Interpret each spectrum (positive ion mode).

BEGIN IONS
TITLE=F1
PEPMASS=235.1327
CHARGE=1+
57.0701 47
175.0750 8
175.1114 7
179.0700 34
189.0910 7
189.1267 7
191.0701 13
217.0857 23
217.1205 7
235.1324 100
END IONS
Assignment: The ion is C14H19O3+. Observed at 5.5 min.
Peak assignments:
- 235.1324 precursor
- 191.0701 C11H11O3+
- 189.1267 C13H17O+
- 189.0910 C12H13O2+
- 179.0700 C10H11O3+
- 175.1114 C12H15O+
- 175.0750 C11H11O2+
- 57.0701 C4H9+
Structure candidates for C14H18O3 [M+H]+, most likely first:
- Stiripentol, CC(C)(C)C(O)C=Cc1ccc2c(c1)OCO2, p=0.15
- none of these, p=0.85

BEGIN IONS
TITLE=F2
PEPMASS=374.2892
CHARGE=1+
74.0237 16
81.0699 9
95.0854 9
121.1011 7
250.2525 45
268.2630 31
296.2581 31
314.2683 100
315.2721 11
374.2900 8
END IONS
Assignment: Ion C20H40NO5+, likely [M+H]+ of C20H39NO5; structure open. Class: Carboxylic acids and derivatives. Observed at 5.6 min.
Peak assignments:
- 374.2900 precursor
- 314.2683 C18H36NO3+
- 296.2581 C18H34NO2+
- 268.2630 C17H34NO+
- 250.2525 C17H32N+
- 121.1011 C9H13+
- 95.0854 C7H11+
- 81.0699 C6H9+
- 74.0237 C2H4NO2+
Structure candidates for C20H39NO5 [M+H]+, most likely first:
- CCCCCCCCCCCCCC(CC(O)C(N)C(=O)O)OC(C)=O (in silico), p=0.12
- none of these, p=0.88

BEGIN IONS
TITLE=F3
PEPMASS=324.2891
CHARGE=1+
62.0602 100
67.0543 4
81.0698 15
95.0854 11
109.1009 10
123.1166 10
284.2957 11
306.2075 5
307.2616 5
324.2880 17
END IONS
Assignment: [M+H]+ of NAE 18:2, C20H37NO2 (rule-based lipid annotation). Observed at 5.6 min.
Peak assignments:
- 324.2880 precursor
- 307.2616 C20H35O2+
- 123.1166 C9H15+
- 109.1009 C8H13+
- 95.0854 C7H11+
- 81.0698 C6H9+
- 67.0543 C5H7+
- 62.0602 C2H8NO+

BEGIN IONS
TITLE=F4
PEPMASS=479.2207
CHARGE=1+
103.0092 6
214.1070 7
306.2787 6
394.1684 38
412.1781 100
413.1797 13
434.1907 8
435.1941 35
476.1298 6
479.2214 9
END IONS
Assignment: No annotation. Observed at 5.6 min.

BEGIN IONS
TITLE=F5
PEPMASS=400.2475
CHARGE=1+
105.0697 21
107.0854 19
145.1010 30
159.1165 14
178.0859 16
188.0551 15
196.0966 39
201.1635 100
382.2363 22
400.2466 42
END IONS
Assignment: Level 3: C24H33NO4 | [M+H]+ | Altersetin or isomer | CC=CC=CC1C=CC2CC(C)CCC2C1(C)C(O)=C1C(=O)C(C(C)O)N=C1O The spectrum does not separate it from CC=CC=CC1C=CC2CC(C)CCC2C1(C)C(=O)c1c(O)[nH]c(C(C)O)c1O. Compound class: Organoheterocyclic compounds / Pyrrolines. Observed at 5.6 min.
Peak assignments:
- 400.2466 precursor
- 382.2363 C24H32NO3+
- 201.1635 C15H21+
- 196.0966 C10H14NO3+
- 178.0859 C10H12NO2+
- 159.1165 C12H15+
- 145.1010 C11H13+
- 107.0854 C8H11+
- 105.0697 C8H9+

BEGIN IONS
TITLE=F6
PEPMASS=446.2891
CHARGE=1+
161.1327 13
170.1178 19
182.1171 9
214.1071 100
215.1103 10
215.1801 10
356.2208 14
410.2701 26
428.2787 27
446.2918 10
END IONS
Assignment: Ion C26H40NO5+, likely [M+H]+ of C26H39NO5; structure open. Observed at 5.6 min.
Peak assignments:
- 446.2918 precursor
- 428.2787 C26H38NO4+
- 356.2208 C22H30NO3+
- 215.1801 C16H23+
- 214.1071 C10H16NO4+
- 182.1171 C10H16NO2+
- 170.1178 C9H16NO2+
- 161.1327 C12H17+

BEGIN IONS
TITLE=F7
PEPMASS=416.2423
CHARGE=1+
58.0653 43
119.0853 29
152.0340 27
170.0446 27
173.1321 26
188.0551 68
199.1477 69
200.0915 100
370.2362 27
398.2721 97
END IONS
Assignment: Ion C24H34NO5+, likely [M+H]+ of C24H33NO5; structure open. Observed at 5.6 min.
Peak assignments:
- 370.2362 C23H32NO3+
- 200.0915 C9H14NO4+
- 199.1477 C15H19+
- 188.0551 C7H10NO5+
- 173.1321 C13H17+
- 170.0446 C7H8NO4+
- 152.0340 C7H6NO3+
- 119.0853 C9H11+
- 58.0653 C3H8N+

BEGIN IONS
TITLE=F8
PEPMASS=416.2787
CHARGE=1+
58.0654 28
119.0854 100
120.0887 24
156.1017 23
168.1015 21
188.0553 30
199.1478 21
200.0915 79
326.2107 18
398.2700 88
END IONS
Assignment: Ion C25H38NO4+, likely [M+H]+ of C25H37NO4; structure open. Observed at 5.8 min.
Peak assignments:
- 326.2107 C21H28NO2+
- 200.0915 C9H14NO4+
- 199.1478 C15H19+
- 168.1015 C9H14NO2+
- 156.1017 C8H14NO2+
- 119.0854 C9H11+
- 58.0654 C3H8N+
Structure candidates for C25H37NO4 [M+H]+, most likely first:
- CC1CC(C)C2C(C=CC(C3(C)OC3C)C2C(=O)C2=C(O)C(C(C)C)N(C)C2=O)C1, p=0.21
- none of these, p=0.79

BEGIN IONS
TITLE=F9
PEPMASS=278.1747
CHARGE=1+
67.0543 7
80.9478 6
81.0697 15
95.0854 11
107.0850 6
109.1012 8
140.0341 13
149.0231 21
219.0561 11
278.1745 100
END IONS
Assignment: Ion C16H24NO3+, likely [M+H]+ of C16H23NO3; structure open. Observed at 6.0 min.
Peak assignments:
- 278.1745 precursor
- 149.0231 C8H5O3+
- 140.0341 C6H6NO3+
- 109.1012 C8H13+
- 107.0850 C8H11+
- 95.0854 C7H11+
- 81.0697 C6H9+
- 67.0543 C5H7+
Structure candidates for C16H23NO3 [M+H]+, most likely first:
- Cordypyridone B, C=CC1(C)CC(C)CC(C)C1c1c(O)ccn(O)c1=O, p=0.17
- CC1CC(C)C2c3c(ccn(O)c3=O)OC(C)C2(C)C1, p=0.08
- Asperpyridone A, COn1ccc2c(c1=O)C1C(C)CC(C)CC1C(C)O2, p=0.04
- Hypocrellutin A, CC1CC(C)C2c3c(ccn(O)c3=O)OC(C)(C1)C2C, p=0.04
- Methyl pyridoxatin, C=CC1CC(C)CC(C)C1c1c(O)ccn(OC)c1=O, p=0.03
- none of these, p=0.64

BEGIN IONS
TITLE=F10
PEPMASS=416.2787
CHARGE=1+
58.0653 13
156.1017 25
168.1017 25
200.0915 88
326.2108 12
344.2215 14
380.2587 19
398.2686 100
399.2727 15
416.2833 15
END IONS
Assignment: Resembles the [M+H]+ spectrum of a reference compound (CCC(C)c1c(O)c(C(=O)C2C3C(C)CC(C)CC3C=CC2C2(C)OC2C)c(O)n1C, m/z 430.2952); the precursor differs by -CH2. Formula C25H37NO4, [M+H]+. Probably one CH2 fewer (demethylated form or lower homolog); the site is not known. The formula is firmer than the structure. Observed at 6.1 min.
Peak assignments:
- 416.2833 precursor
- 398.2686 C25H36NO3+
- 380.2587 C25H34NO2+
- 344.2215 C21H30NO3+
- 326.2108 C21H28NO2+
- 200.0915 C9H14NO4+
- 168.1017 C9H14NO2+
- 156.1017 C8H14NO2+

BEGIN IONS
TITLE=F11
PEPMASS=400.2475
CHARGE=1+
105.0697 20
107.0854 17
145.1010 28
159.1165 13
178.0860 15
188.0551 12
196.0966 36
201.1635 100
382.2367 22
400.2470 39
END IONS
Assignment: [M+H]+, C24H33NO4, C1(C=CC=CC)C=CC2CC(C)CCC2C1(C)C(O)=C1C(=O)C(C(C)O)N=C1O, Altersetin [level 2] The spectrum does not separate it from CC=CC=CC1C=CC2CC(C)CCC2C1(C)C(=O)c1c(O)[nH]c(C(C)O)c1O. Class: Pyrrolines. Observed at 6.1 min.
Peak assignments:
- 400.2470 precursor
- 382.2367 C24H32NO3+
- 201.1635 C15H21+
- 196.0966 C10H14NO3+
- 178.0860 C10H12NO2+
- 159.1165 C12H15+
- 145.1010 C11H13+
- 107.0854 C8H11+
- 105.0697 C8H9+

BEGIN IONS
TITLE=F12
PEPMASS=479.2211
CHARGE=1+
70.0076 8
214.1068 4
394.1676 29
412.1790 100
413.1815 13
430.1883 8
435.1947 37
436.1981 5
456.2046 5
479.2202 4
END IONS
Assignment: Unknown. Observed at 6.3 min.

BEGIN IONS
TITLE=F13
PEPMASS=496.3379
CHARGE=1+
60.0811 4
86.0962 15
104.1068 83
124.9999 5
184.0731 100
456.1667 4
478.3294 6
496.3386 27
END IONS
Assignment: Level 3: LPC 16:0 | C24H50NO7P | [M+H]+. Observed at 6.4 min.
Peak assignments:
- 496.3386 precursor
- 478.3294 C24H49NO6P+
- 184.0731 C5H15NO4P+
- 124.9999 C2H6O4P+
- 104.1068 C5H14NO+
- 86.0962 C5H12N+

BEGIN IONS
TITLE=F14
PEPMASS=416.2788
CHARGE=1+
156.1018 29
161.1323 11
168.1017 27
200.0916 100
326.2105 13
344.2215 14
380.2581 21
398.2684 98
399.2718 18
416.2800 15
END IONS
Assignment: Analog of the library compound (CCC(C)c1c(O)c(C(=O)C2C3C(C)CC(C)CC3C=CC2C2(C)OC2C)c(O)n1C); mass difference -14.0157, -CH2. So [M+H]+ of C25H37NO4. Most simply one CH2 fewer (demethylated form or lower homolog), position undetermined. The link is tentative. Observed at 6.5 min.
Peak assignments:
- 416.2800 precursor
- 398.2684 C25H36NO3+
- 380.2581 C25H34NO2+
- 344.2215 C21H30NO3+
- 326.2105 C21H28NO2+
- 200.0916 C9H14NO4+
- 168.1017 C9H14NO2+
- 161.1323 C12H17+
- 156.1018 C8H14NO2+

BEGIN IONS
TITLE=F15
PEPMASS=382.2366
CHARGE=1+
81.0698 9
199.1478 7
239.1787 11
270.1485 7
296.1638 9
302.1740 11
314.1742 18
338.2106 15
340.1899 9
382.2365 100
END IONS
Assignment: The ion is C24H32NO3+. Observed at 6.6 min.
Peak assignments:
- 382.2365 precursor
- 340.1899 C21H26NO3+
- 338.2106 C22H28NO2+
- 314.1742 C19H24NO3+
- 302.1740 C18H24NO3+
- 296.1638 C19H22NO2+
- 270.1485 C17H20NO2+
- 239.1787 C18H23+
- 199.1478 C15H19+
- 81.0698 C6H9+

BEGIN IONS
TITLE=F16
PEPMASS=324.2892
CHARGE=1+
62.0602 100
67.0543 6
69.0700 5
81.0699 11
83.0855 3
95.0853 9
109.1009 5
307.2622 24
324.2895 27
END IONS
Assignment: Lipid NAE 18:2 (C20H37NO2, [M+H]+); chains and positions are not fixed. Observed at 6.6 min.
Peak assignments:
- 324.2895 precursor
- 307.2622 C20H35O2+
- 109.1009 C8H13+
- 95.0853 C7H11+
- 81.0699 C6H9+
- 69.0700 C5H9+
- 67.0543 C5H7+
- 62.0602 C2H8NO+

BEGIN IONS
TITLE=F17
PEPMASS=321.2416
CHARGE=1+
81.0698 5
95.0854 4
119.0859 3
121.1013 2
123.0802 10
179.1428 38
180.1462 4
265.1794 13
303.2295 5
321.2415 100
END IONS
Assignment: The ion is C20H33O3+. Observed at 6.6 min.
Peak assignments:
- 321.2415 precursor
- 265.1794 C16H25O3+
- 179.1428 C12H19O+
- 123.0802 C8H11O+
- 121.1013 C9H13+
- 119.0859 C9H11+
- 95.0854 C7H11+
- 81.0698 C6H9+

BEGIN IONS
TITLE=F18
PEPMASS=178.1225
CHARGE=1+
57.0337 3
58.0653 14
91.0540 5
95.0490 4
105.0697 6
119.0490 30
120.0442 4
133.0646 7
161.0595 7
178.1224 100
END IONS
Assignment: The ion is C11H16NO+. Observed at 6.6 min.
Peak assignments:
- 178.1224 precursor
- 133.0646 C9H9O+
- 120.0442 C7H6NO+
- 119.0490 C8H7O+
- 105.0697 C8H9+
- 95.0490 C6H7O+
- 91.0540 C7H7+
- 58.0653 C3H8N+
- 57.0337 C3H5O+
Structure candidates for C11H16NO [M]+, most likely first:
- (2-formylphenyl)methyl-trimethylazanium, C[N+](C)(C)Cc1ccccc1C=O, p=0.25
- trimethyl(phenacyl)azanium, C[N+](C)(C)CC(=O)c1ccccc1, p=0.04
- (3-formylphenyl)methyl-trimethylazanium, C[N+](C)(C)Cc1cccc(C=O)c1, p=0.03
- none of these, p=0.68

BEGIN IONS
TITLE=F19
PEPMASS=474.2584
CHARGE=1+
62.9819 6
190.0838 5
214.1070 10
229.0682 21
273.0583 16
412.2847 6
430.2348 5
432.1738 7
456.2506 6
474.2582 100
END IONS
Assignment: Unassigned. Observed at 6.9 min.

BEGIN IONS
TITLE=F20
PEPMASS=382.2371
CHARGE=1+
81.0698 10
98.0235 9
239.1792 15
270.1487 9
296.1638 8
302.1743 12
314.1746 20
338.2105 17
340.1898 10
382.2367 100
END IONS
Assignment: The ion is C24H32NO3+. Observed at 6.9 min.
Peak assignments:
- 382.2367 precursor
- 340.1898 C21H26NO3+
- 338.2105 C22H28NO2+
- 314.1746 C19H24NO3+
- 302.1743 C18H24NO3+
- 296.1638 C19H22NO2+
- 270.1487 C17H20NO2+
- 239.1792 C18H23+
- 98.0235 C4H4NO2+
- 81.0698 C6H9+
Structure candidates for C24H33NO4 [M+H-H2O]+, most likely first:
- Altersetin, CC=CC=CC1C=CC2CC(C)CCC2C1(C)C(O)=C1C(=O)NC(C(C)O)C1=O, p=0.30
- none of these, p=0.70

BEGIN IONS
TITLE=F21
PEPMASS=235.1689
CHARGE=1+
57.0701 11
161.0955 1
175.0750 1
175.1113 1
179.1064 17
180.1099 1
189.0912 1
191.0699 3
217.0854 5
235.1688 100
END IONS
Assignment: Ion C15H23O2+, likely [M+H]+ of C15H22O2; structure open. Observed at 6.9 min.
Peak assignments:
- 235.1688 precursor
- 179.1064 C11H15O2+
- 175.1113 C12H15O+
- 161.0955 C11H13O+
- 57.0701 C4H9+
Structure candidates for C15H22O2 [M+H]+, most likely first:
- 3,5-Ditert-butyl-4-hydroxybenzaldehyde, CC(C)(C)c1cc(C=O)cc(C(C)(C)C)c1O, p=0.38
- 3,5-Di-tert-butylsalicylaldehyde, CC(C)(C)c1cc(C=O)c(O)c(C(C)(C)C)c1, p=0.19
- 3,5-Di-tert-butylbenzoic acid, CC(C)(C)c1cc(C(=O)O)cc(C(C)(C)C)c1, p=0.04
- none of these, p=0.39

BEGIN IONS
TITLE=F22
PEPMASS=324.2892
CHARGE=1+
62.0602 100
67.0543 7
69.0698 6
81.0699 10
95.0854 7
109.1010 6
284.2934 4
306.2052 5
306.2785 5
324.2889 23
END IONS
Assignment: Lipid NAE 18:2 (C20H37NO2, [M+H]+); chains and positions are not fixed. Observed at 6.9 min.
Peak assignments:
- 324.2889 precursor
- 306.2785 C20H36NO+
- 109.1010 C8H13+
- 95.0854 C7H11+
- 81.0699 C6H9+
- 69.0698 C5H9+
- 67.0543 C5H7+
- 62.0602 C2H8NO+

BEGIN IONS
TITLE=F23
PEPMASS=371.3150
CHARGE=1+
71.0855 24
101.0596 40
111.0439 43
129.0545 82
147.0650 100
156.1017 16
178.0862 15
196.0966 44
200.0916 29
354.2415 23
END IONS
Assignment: The ion is C22H43O4+. Observed at 7.0 min.
Peak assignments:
- 147.0650 C6H11O4+
- 129.0545 C6H9O3+
- 111.0439 C6H7O2+
- 101.0596 C5H9O2+
- 71.0855 C5H11+

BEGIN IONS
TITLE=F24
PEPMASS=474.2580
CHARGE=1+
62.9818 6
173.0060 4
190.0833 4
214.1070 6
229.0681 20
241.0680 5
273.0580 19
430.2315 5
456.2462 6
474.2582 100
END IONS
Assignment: Unknown. Observed at 7.0 min.

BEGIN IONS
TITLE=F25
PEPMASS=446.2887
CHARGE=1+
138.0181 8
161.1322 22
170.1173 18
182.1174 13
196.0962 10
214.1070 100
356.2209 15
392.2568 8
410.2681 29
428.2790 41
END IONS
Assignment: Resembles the [M+H]+ spectrum of a known compound (CCC(C)c1c(O)c(C(=O)C2C3C(C)CC(C)CC3C=CC2C2(C)OC2C)c(O)n1C, m/z 430.2952); the precursor differs by +O. Likely C26H39NO5, observed as [M+H]+. Likely change: an extra oxygen (hydroxylated or oxidized form). The scaffold is a hypothesis. Observed at 7.1 min.
Peak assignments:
- 428.2790 C26H38NO4+
- 410.2681 C26H36NO3+
- 356.2209 C22H30NO3+
- 214.1070 C10H16NO4+
- 196.0962 C10H14NO3+
- 182.1174 C10H16NO2+
- 170.1173 C9H16NO2+
- 161.1322 C12H17+

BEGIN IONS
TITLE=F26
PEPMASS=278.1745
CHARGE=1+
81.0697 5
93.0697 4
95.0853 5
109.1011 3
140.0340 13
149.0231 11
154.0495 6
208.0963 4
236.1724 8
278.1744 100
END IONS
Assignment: Ion C16H24NO3+, likely [M+H]+ of C16H23NO3; structure open. Observed at 7.1 min.
Peak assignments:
- 278.1744 precursor
- 208.0963 C11H14NO3+
- 154.0495 C7H8NO3+
- 149.0231 C8H5O3+
- 140.0340 C6H6NO3+
- 109.1011 C8H13+
- 95.0853 C7H11+
- 93.0697 C7H9+
- 81.0697 C6H9+
Structure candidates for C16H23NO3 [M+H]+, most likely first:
- Cordypyridone B, C=CC1(C)CC(C)CC(C)C1c1c(O)ccn(O)c1=O, p=0.18
- CC1CC(C)C2c3c(ccn(O)c3=O)OC(C)C2(C)C1, p=0.08
- Asperpyridone A, COn1ccc2c(c1=O)C1C(C)CC(C)CC1C(C)O2, p=0.04
- Hypocrellutin A, CC1CC(C)C2c3c(ccn(O)c3=O)OC(C)(C1)C2C, p=0.04
- Methyl pyridoxatin, C=CC1CC(C)CC(C)C1c1c(O)ccn(OC)c1=O, p=0.03
- none of these, p=0.63

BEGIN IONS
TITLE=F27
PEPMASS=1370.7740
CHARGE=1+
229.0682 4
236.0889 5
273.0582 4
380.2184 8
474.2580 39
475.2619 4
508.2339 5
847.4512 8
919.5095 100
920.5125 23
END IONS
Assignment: Not annotated. Observed at 7.1 min.

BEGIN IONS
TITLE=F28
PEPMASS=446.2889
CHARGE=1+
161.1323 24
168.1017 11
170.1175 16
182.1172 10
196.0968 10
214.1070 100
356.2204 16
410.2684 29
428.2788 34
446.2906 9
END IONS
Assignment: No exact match. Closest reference: a known compound, CCC(C)c1c(O)c(C(=O)C2C3C(C)CC(C)CC3C=CC2C2(C)OC2C)c(O)n1C ([M+H]+ 430.2952), shifted by +15.9949 (+O). Ion C26H40NO5+, neutral C26H39NO5. The formula is firmer than the structure. Observed at 7.4 min.
Peak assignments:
- 446.2906 precursor
- 428.2788 C26H38NO4+
- 410.2684 C26H36NO3+
- 356.2204 C22H30NO3+
- 214.1070 C10H16NO4+
- 196.0968 C10H14NO3+
- 182.1172 C10H16NO2+
- 170.1175 C9H16NO2+
- 168.1017 C9H14NO2+
- 161.1323 C12H17+

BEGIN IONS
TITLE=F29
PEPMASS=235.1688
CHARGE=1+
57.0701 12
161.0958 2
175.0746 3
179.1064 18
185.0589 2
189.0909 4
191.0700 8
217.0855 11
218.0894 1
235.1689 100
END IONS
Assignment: Ion C15H23O2+, likely [M+H]+ of C15H22O2; structure open. Observed at 7.5 min.
Peak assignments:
- 235.1689 precursor
- 179.1064 C11H15O2+
- 161.0958 C11H13O+
- 57.0701 C4H9+
Structure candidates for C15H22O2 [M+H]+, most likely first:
- 3,5-Ditert-butyl-4-hydroxybenzaldehyde, CC(C)(C)c1cc(C=O)cc(C(C)(C)C)c1O, p=0.38
- 3,5-Di-tert-butylsalicylaldehyde, CC(C)(C)c1cc(C=O)c(O)c(C(C)(C)C)c1, p=0.19
- 3,5-Di-tert-butylbenzoic acid, CC(C)(C)c1cc(C(=O)O)cc(C(C)(C)C)c1, p=0.04
- none of these, p=0.39

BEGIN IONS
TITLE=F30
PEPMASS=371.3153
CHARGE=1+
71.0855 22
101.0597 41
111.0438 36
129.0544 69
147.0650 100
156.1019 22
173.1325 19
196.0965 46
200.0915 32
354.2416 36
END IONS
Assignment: The ion is C22H43O4+. Observed at 7.5 min.
Peak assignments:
- 173.1325 C13H17+
- 147.0650 C6H11O4+
- 129.0544 C6H9O3+
- 111.0438 C6H7O2+
- 101.0597 C5H9O2+
- 71.0855 C5H11+

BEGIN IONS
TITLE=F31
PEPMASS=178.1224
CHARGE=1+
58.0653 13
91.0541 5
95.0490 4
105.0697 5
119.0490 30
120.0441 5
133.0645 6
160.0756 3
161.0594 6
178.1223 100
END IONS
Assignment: The ion is C11H16NO+. Observed at 7.5 min.
Peak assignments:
- 178.1223 precursor
- 133.0645 C9H9O+
- 120.0441 C7H6NO+
- 119.0490 C8H7O+
- 105.0697 C8H9+
- 95.0490 C6H7O+
- 91.0541 C7H7+
- 58.0653 C3H8N+
Structure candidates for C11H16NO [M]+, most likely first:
- (2-formylphenyl)methyl-trimethylazanium, C[N+](C)(C)Cc1ccccc1C=O, p=0.25
- trimethyl(phenacyl)azanium, C[N+](C)(C)CC(=O)c1ccccc1, p=0.04
- (3-formylphenyl)methyl-trimethylazanium, C[N+](C)(C)Cc1cccc(C=O)c1, p=0.03
- none of these, p=0.68

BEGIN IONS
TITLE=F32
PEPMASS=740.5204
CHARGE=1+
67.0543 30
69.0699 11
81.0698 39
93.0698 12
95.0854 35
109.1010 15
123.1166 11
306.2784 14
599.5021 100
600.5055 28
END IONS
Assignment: [M+H]+ of PE 36:4, C41H74NO8P (rule-based lipid annotation). Observed at 7.6 min.
Peak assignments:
- 599.5021 C39H67O4+
- 306.2784 C20H36NO+
- 123.1166 C9H15+
- 109.1010 C8H13+
- 95.0854 C7H11+
- 93.0698 C7H9+
- 81.0698 C6H9+
- 69.0699 C5H9+
- 67.0543 C5H7+

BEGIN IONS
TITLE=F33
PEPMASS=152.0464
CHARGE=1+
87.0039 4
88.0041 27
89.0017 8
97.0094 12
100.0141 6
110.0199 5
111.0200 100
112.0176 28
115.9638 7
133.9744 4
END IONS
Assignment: Not annotated. Observed at 7.7 min.

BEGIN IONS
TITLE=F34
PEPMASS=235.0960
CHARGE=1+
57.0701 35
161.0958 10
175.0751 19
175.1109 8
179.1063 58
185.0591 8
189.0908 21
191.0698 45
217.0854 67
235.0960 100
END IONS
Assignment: The ion is C13H15O4+. Observed at 7.8 min.
Peak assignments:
- 235.0960 precursor
- 217.0854 C13H13O3+
- 191.0698 C11H11O3+
- 189.0908 C12H13O2+
- 185.0591 C12H9O2+
- 179.1063 C11H15O2+
- 175.0751 C11H11O2+
- 161.0958 C11H13O+
- 57.0701 C4H9+

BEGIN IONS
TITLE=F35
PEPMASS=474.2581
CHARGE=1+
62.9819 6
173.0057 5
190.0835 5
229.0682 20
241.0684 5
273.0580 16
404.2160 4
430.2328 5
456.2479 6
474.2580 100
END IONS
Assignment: Not annotated. Observed at 8.0 min.

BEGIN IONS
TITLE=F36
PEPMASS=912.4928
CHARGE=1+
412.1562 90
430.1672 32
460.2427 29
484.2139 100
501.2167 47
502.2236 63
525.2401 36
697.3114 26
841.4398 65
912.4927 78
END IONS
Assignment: Not annotated. Observed at 8.0 min.

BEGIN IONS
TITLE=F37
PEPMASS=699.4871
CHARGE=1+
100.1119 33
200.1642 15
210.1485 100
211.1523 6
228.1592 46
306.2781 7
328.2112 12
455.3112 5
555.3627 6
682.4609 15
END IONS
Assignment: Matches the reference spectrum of Enniatin A. Formula C36H63N3O9, ion [M+NH4]+, structure O=C1OC(C(C)C)C(=O)N(C)C(C(C)CC)C(=O)OC(C(C)C)C(=O)N(C)C(C(C)CC)C(=O)OC(C(C)C)C(=O)N(C)C1C(C)CC. Stereochemistry is not determined. Belongs to Organic acids and derivatives > Peptidomimetics. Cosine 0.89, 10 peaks. Observed at 8.1 min.
Peak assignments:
- 682.4609 C36H64N3O9+
- 555.3627 C29H51N2O8+
- 455.3112 C24H43N2O6+
- 328.2112 C17H30NO5+
- 228.1592 C12H22NO3+
- 210.1485 C12H20NO2+
- 200.1642 C11H22NO2+
- 100.1119 C6H14N+

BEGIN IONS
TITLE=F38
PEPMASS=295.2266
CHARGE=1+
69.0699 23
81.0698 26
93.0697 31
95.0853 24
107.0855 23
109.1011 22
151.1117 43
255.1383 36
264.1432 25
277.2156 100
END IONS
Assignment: Ion C18H31O3+, likely [M+H]+ of C18H30O3; structure open. Observed at 8.1 min.
Peak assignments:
- 277.2156 C18H29O2+
- 151.1117 C10H15O+
- 109.1011 C8H13+
- 107.0855 C8H11+
- 95.0853 C7H11+
- 93.0697 C7H9+
- 81.0698 C6H9+
- 69.0699 C5H9+

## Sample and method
Instrument: Q Exactive
Preparation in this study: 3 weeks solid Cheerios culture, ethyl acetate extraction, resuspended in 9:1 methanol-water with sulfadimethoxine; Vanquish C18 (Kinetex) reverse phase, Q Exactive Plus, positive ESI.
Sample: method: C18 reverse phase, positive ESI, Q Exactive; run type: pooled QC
Data set: Chemical and Genetic Fungal Diversity
Accession: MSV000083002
